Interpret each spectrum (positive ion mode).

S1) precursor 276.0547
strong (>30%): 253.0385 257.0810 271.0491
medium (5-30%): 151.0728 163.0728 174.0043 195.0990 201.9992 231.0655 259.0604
No confident match or formula. Observed at 159 s.

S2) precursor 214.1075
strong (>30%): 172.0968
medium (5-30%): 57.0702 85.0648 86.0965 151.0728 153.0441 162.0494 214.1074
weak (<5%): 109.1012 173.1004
Composition C10H16NO4+; not identified further. Estimated probability 1.00. Observed at 161 s.
Fragment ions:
- m/z 214.1074 C10H16NO4+ precursor
- m/z 172.0968 C8H14NO3+
- m/z 109.1012 C8H13+
- m/z 86.0965 C5H12N+
- m/z 85.0648 C5H9O+
- m/z 57.0702 C4H9+

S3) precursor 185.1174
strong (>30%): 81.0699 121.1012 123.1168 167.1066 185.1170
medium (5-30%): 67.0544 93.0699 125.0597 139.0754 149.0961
Likely formula C10H16O3 ([M+H]+, ion C10H17O3+). Estimated probability 0.92. Observed at 161 s.
Fragment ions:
- m/z 185.1170 C10H17O3+ precursor
- m/z 167.1066 C10H15O2+
- m/z 149.0961 C10H13O+
- m/z 139.0754 C8H11O2+
- m/z 125.0597 C7H9O2+
- m/z 123.1168 C9H15+
- m/z 121.1012 C9H13+
- m/z 93.0699 C7H9+
- m/z 81.0699 C6H9+
- m/z 67.0544 C5H7+

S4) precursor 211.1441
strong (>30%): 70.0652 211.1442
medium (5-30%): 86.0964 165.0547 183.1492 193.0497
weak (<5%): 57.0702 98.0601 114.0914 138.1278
Likely formula C11H18N2O2 ([M+H]+, ion C11H19N2O2+). Estimated probability 0.94. Observed at 162 s.
Fragment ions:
- m/z 211.1442 C11H19N2O2+ precursor
- m/z 183.1492 C10H19N2O+
- m/z 138.1278 C9H16N+
- m/z 114.0914 C6H12NO+
- m/z 98.0601 C5H8NO+
- m/z 86.0964 C5H12N+
- m/z 70.0652 C4H8N+
- m/z 57.0702 C4H9+
Chance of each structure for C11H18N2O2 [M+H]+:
- Cyclo(proline-leucine), CC(C)CC1NC(=O)C2CCCN2C1=O 28%
- not listed 72%

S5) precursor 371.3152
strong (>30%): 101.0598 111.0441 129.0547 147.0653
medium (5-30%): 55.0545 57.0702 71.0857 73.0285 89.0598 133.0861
Formula C22H42O4, ion [M+H]+. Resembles Di(2-ethylhexyl) adipate (C(OC(=O)CCCCC(=O)OCC(CC)CCCC)C(CC)CCCC) but not peak for peak; possibly an isomer. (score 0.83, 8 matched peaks). Observed at 163 s.
Fragment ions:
- m/z 147.0653 C6H11O4+
- m/z 129.0547 C6H9O3+
- m/z 111.0441 C6H7O2+
- m/z 101.0598 C5H9O2+
- m/z 71.0857 C5H11+
- m/z 57.0702 C4H9+
- m/z 55.0545 C4H7+

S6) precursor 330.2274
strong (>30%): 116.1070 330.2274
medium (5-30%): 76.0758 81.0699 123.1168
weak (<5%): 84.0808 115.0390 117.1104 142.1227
Likely formula C17H31NO5 ([M+H]+, ion C17H32NO5+). Estimated probability 0.97. Observed at 166 s.
Fragment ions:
- m/z 330.2274 C17H32NO5+ precursor
- m/z 142.1227 C8H16NO+
- m/z 123.1168 C9H15+
- m/z 116.1070 C6H14NO+
- m/z 115.0390 C5H7O3+
- m/z 84.0808 C5H10N+
- m/z 81.0699 C6H9+
- m/z 76.0758 C3H10NO+
Chance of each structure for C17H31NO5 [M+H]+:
- COCCN1C(C)(C)CC(OC(=O)CCCC(=O)O)CC1(C)C (in silico) 9%
- COCCN1C(C)(C)CC(OC(=O)CCC(=O)OC)CC1(C)C (in silico) 6%
- not listed 85%

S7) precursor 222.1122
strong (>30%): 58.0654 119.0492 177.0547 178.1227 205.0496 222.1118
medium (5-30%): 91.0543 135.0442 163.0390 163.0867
Composition C12H16NO3+; not identified further. Estimated probability 0.99. Observed at 170 s.
Fragment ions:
- m/z 222.1118 C12H16NO3+ precursor
- m/z 178.1227 C11H16NO+
- m/z 177.0547 C10H9O3+
- m/z 163.0390 C9H7O3+
- m/z 135.0442 C8H7O2+
- m/z 119.0492 C8H7O+
- m/z 91.0543 C7H7+
- m/z 58.0654 C3H8N+

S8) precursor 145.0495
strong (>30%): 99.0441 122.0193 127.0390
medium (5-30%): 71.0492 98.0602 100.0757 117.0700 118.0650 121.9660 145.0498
Composition C6H9O4+; not identified further. Estimated probability 1.00. Observed at 171 s.
Fragment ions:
- m/z 145.0498 C6H9O4+ precursor
- m/z 127.0390 C6H7O3+
- m/z 99.0441 C5H7O2+
- m/z 71.0492 C4H7O+

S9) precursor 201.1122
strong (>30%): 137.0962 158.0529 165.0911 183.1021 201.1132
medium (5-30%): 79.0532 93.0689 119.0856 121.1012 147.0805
Likely formula C10H16O4 ([M+H]+, ion C10H17O4+). Estimated probability 0.93. Observed at 173 s.
Fragment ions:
- m/z 201.1132 C10H17O4+ precursor
- m/z 183.1021 C10H15O3+
- m/z 165.0911 C10H13O2+
- m/z 147.0805 C10H11O+
- m/z 137.0962 C9H13O+
- m/z 121.1012 C9H13+
- m/z 119.0856 C9H11+

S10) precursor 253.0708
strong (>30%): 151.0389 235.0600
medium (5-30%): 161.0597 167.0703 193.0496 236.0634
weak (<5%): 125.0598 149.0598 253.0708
Likely formula C12H12O6 ([M+H]+, ion C12H13O6+). Estimated probability 0.99. Observed at 175 s.
Fragment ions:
- m/z 253.0708 C12H13O6+ precursor
- m/z 235.0600 C12H11O5+
- m/z 193.0496 C10H9O4+
- m/z 167.0703 C9H11O3+
- m/z 161.0597 C10H9O2+
- m/z 151.0389 C8H7O3+
Chance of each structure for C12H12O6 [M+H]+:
- Cc1cc(O)cc2c1C(=O)CC(O)(CC(=O)O)O2 (in silico) 10%
- 5-(2,4-dihydroxy-6-methylphenyl)-3,5-dioxopentanoic acid, Cc1cc(O)cc(O)c1C(=O)CC(=O)CC(=O)O 6%
- CC1(O)CC(=O)c2c(CC(=O)O)cc(O)cc2O1 (in silico) 6%
- not listed 78%

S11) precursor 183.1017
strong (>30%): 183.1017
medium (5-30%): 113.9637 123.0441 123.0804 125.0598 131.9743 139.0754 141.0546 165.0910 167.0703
Composition C10H15O3+; not identified further. Estimated probability 1.00. Observed at 178 s.
Fragment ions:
- m/z 183.1017 C10H15O3+ precursor
- m/z 167.0703 C9H11O3+
- m/z 165.0910 C10H13O2+
- m/z 141.0546 C7H9O3+
- m/z 139.0754 C8H11O2+
- m/z 125.0598 C7H9O2+
- m/z 123.0804 C8H11O+
- m/z 123.0441 C7H7O2+

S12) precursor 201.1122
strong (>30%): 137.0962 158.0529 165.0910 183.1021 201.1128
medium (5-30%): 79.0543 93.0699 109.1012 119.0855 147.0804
Composition C10H17O4+; not identified further. Estimated probability 1.00. Observed at 184 s.
Fragment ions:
- m/z 201.1128 C10H17O4+ precursor
- m/z 183.1021 C10H15O3+
- m/z 165.0910 C10H13O2+
- m/z 147.0804 C10H11O+
- m/z 137.0962 C9H13O+
- m/z 119.0855 C9H11+
- m/z 109.1012 C8H13+
- m/z 93.0699 C7H9+
- m/z 79.0543 C6H7+

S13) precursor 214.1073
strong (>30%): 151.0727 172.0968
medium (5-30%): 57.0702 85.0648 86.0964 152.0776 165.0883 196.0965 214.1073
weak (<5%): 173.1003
Composition C10H16NO4+; not identified further. Estimated probability 1.00. Observed at 184 s.
Fragment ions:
- m/z 214.1073 C10H16NO4+ precursor
- m/z 196.0965 C10H14NO3+
- m/z 172.0968 C8H14NO3+
- m/z 86.0964 C5H12N+
- m/z 85.0648 C5H9O+
- m/z 57.0702 C4H9+

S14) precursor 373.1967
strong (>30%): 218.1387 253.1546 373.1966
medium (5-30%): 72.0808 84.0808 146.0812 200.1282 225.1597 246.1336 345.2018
Likely formula C17H28N2O7 ([M+H]+, ion C17H29N2O7+). Estimated probability 0.85. Observed at 185 s.
Fragment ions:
- m/z 373.1966 C17H29N2O7+ precursor
- m/z 345.2018 C16H29N2O6+
- m/z 253.1546 C13H21N2O3+
- m/z 246.1336 C11H20NO5+
- m/z 225.1597 C12H21N2O2+
- m/z 218.1387 C10H20NO4+
- m/z 200.1282 C10H18NO3+
- m/z 146.0812 C6H12NO3+
- m/z 84.0808 C5H10N+
- m/z 72.0808 C4H10N+

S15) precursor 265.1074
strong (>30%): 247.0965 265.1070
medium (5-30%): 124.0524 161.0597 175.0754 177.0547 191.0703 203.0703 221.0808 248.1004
Likely formula C14H16O5 ([M+H]+, ion C14H17O5+). Estimated probability 0.80. Observed at 185 s.
Fragment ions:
- m/z 265.1070 C14H17O5+ precursor
- m/z 247.0965 C14H15O4+
- m/z 221.0808 C12H13O4+
- m/z 203.0703 C12H11O3+
- m/z 191.0703 C11H11O3+
- m/z 177.0547 C10H9O3+
- m/z 175.0754 C11H11O2+
- m/z 161.0597 C10H9O2+
- m/z 124.0524 C7H8O2+•

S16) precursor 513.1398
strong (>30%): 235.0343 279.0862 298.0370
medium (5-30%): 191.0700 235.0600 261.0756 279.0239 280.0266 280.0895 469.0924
Not annotated. Observed at 185 s.

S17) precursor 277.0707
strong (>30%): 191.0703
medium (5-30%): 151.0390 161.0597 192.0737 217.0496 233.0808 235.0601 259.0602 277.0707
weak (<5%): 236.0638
Likely formula C14H12O6 ([M+H]+, ion C14H13O6+). Estimated probability 0.99. Observed at 190 s.
Fragment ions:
- m/z 277.0707 C14H13O6+ precursor
- m/z 259.0602 C14H11O5+
- m/z 235.0601 C12H11O5+
- m/z 233.0808 C13H13O4+
- m/z 217.0496 C12H9O4+
- m/z 191.0703 C11H11O3+
- m/z 161.0597 C10H9O2+
- m/z 151.0390 C8H7O3+
Chance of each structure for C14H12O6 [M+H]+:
- Cc1cc2cc(O)cc(O)c2c(O)c1C(=O)CC(=O)O 18%
- 4-(7-hydroxy-5-methyl-4-oxochromen-2-yl)-3-oxobutanoic acid, Cc1cc(O)cc2oc(CC(=O)CC(=O)O)cc(=O)c12 (in silico) 15%
- not listed 67%

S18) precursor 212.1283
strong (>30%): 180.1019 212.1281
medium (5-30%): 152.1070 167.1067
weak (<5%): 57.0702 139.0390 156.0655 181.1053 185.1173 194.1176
Likely formula C11H17NO3 ([M+H]+, ion C11H18NO3+). Estimated probability 0.96. Observed at 190 s.
Fragment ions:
- m/z 212.1281 C11H18NO3+ precursor
- m/z 194.1176 C11H16NO2+
- m/z 185.1173 C10H17O3+
- m/z 180.1019 C10H14NO2+
- m/z 167.1067 C10H15O2+
- m/z 156.0655 C7H10NO3+
- m/z 152.1070 C9H14NO+
- m/z 139.0390 C7H7O3+
- m/z 57.0702 C4H9+

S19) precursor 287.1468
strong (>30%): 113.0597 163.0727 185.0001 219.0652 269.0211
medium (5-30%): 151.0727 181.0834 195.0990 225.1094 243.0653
Not annotated. Observed at 191 s.

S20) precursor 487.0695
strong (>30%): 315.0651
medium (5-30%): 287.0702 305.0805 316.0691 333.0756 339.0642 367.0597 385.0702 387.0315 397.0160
Not annotated. Observed at 192 s.

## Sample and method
Source: Alternaria
MS platform: Q Exactive
Sample: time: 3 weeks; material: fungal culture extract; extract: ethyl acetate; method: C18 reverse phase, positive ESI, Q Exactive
Title: Chemical and Genetic Fungal Diversity
